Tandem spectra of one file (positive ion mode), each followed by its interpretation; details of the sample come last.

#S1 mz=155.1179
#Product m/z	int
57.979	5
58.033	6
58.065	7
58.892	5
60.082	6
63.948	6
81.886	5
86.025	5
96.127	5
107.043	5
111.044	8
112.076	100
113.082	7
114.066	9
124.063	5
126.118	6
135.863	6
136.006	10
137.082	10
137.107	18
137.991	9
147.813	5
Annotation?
Likely formula C8H14N2O ([M+H]+, ion C8H15N2O+). Retention time: 3509 s.
Peak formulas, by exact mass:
- m/z 58.065 C3H8N+
- m/z 60.082 C3H10N+
- m/z 112.076 C6H10NO+
- m/z 137.107 C8H13N2+

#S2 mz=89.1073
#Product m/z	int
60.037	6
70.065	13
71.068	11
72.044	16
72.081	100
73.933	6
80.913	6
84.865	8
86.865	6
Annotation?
Likely formula C4H12N2 ([M+H]+, ion C4H13N2+). Class: Organonitrogen compounds. Retention time: 3828 s.
Peak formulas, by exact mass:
- m/z 72.081 C4H10N+

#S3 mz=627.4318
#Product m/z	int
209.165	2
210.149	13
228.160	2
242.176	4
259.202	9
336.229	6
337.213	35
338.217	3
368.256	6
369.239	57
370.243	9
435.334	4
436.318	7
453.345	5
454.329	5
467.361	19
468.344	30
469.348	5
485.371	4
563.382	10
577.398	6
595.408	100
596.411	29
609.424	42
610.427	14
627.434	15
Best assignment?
Likely formula C32H58N4O8 ([M+H]+, ion C32H59N4O8+). Retention time: 3403 s.
Ranked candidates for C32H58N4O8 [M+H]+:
- COC(=O)CCCCC(=O)NCCCCCCNC(=O)CCCCC(=O)NCCCCCCNC(=O)CCCCC(=O)OC (in silico): 0.15
- other: 0.85
Peak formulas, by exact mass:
- m/z 210.149 C12H20NO2+
- m/z 242.176 C13H24NO3+
- m/z 259.202 C13H27N2O3+
- m/z 336.229 C18H30N3O3+
- m/z 337.213 C18H29N2O4+
- m/z 368.256 C19H34N3O4+
- m/z 369.239 C19H33N2O5+
- m/z 563.382 C30H51N4O6+
- m/z 577.398 C31H53N4O6+
- m/z 595.408 C31H55N4O7+
- m/z 609.424 C32H57N4O7+
- m/z 627.434 C32H59N4O8+ precursor

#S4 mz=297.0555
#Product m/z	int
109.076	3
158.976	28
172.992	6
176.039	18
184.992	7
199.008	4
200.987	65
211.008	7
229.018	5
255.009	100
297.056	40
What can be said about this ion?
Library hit: imazalil; C14H14Cl2N2O; [M+H]+; C=CCOC(Cn1ccnc1)c1ccc(Cl)cc1Cl. Retention time: 3564 s.
Peak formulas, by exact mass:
- m/z 109.076 C6H9N2+
- m/z 158.976 C7H5Cl2+
- m/z 172.992 C8H7Cl2+
- m/z 176.039 C11H9Cl+•
- m/z 184.992 C9H7Cl2+
- m/z 199.008 C10H9Cl2+
- m/z 200.987 C9H7Cl2O+
- m/z 211.008 C11H9Cl2+
- m/z 229.018 C11H11Cl2O+
- m/z 255.009 C11H9Cl2N2O+
- m/z 297.056 C14H15Cl2N2O+ precursor

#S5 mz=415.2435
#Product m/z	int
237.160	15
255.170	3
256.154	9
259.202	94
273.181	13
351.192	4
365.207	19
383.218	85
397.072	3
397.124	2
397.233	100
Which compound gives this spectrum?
Likely formula C20H34N2O7 ([M+H]+, ion C20H35N2O7+). Retention time: 3202 s.
Peak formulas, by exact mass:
- m/z 237.160 C13H21N2O2+
- m/z 256.154 C13H22NO4+
- m/z 259.202 C13H27N2O3+
- m/z 273.181 C13H25N2O4+
- m/z 351.192 C18H27N2O5+
- m/z 365.207 C19H29N2O5+
- m/z 383.218 C19H31N2O6+
- m/z 397.233 C20H33N2O6+

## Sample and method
Source given for the study: environmental samples
Acquired on: LTQ Orbitrap Velos Pro
Run details: microcosm type: biotic; setting: Alex Branch stream; health: hydraulic fracturing impacted; time: day 21; material: stream water; treatment: DBNPA biocide
Dataset: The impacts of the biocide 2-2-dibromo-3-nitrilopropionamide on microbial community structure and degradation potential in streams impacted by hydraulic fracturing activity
